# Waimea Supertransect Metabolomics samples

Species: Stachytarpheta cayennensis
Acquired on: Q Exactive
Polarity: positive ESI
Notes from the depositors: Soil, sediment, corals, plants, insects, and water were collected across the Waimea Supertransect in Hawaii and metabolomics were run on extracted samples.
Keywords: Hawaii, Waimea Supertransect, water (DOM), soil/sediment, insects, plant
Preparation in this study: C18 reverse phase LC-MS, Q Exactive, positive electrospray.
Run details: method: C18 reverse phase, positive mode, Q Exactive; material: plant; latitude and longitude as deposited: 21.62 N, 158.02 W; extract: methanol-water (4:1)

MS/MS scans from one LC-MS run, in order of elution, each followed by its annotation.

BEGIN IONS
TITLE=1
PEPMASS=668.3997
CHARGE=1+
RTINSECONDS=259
95.0859 22 C7H11+
131.0856 10 C10H11+
173.1324 100 C13H17+
203.1429 47 C14H19O+
217.1582 10 C15H21O+
407.2927 8
409.3085 8
437.3059 7
455.3154 22 C29H43O4+
501.3199 11
END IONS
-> Likely formula C35H54O11 ([M+NH4]+, ion C35H58NO11+).

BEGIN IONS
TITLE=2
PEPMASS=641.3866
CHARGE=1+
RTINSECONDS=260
86.0969 100 C5H12N+
157.1335 20 C8H17N2O+
185.1281 18 C9H17N2O2+
197.1283 16 C10H17N2O2+
213.0869 16 C9H13N2O4+
215.1387 30 C10H19N2O3+
227.1752 17 C12H23N2O2+
231.0972 19 C9H15N2O5+
338.2068 15
510.2927 16 C24H40N5O7+
END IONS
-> Likely formula C30H52N6O9 ([M+H]+, ion C30H53N6O9+). Class: Carboxylic acids and derivatives.

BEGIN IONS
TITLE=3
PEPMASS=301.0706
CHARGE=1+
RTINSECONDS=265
236.9202 1
240.2319 14
258.0521 2
286.0468 42 C15H10O6+•
301.0703 100 C16H13O6+ precursor
END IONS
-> Ion formula C16H13O6+; adduct and structure open. Class: Flavonoids.

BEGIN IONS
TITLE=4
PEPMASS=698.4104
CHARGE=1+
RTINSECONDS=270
133.1011 44 C10H13+
159.1167 55 C12H15+
187.1480 100 C14H19+
189.1636 65 C14H21+
199.1483 52 C15H19+
201.1636 55 C15H21+
217.1590 43 C15H21O+
235.1692 54 C15H23O2+
405.3152 60
451.3203 61
END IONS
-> Likely formula C36H56O12 ([M+NH4]+, ion C36H60NO12+).

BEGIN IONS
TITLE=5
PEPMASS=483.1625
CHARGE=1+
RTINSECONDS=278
103.0546 12 C8H7+
105.0702 5 C8H9+
131.0491 100 C9H7O+
133.0648 10 C9H9O+
147.0439 6 C9H7O2+
161.0596 28 C10H9O2+
163.0752 26 C10H11O2+
179.0701 6 C10H11O3+
185.0571 9 C10H10NaO2+
291.1012 5 C19H15O3+
END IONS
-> Likely formula C24H28O9 ([M+Na]+, ion C24H28NaO9+). Class: Phenols.
Ranked candidates for C24H28O9 [M+Na]+: COc1cc(C(O)C(COC(C)=O)Oc2ccc(C=CCOC(C)=O)cc2OC)ccc1O, p=0.50; COc1cc(C(O)C(COC(C)=O)Oc2ccc(C=CCOC(C)=O)cc2)cc(OC)c1O, p=0.04; none of these, p=0.46
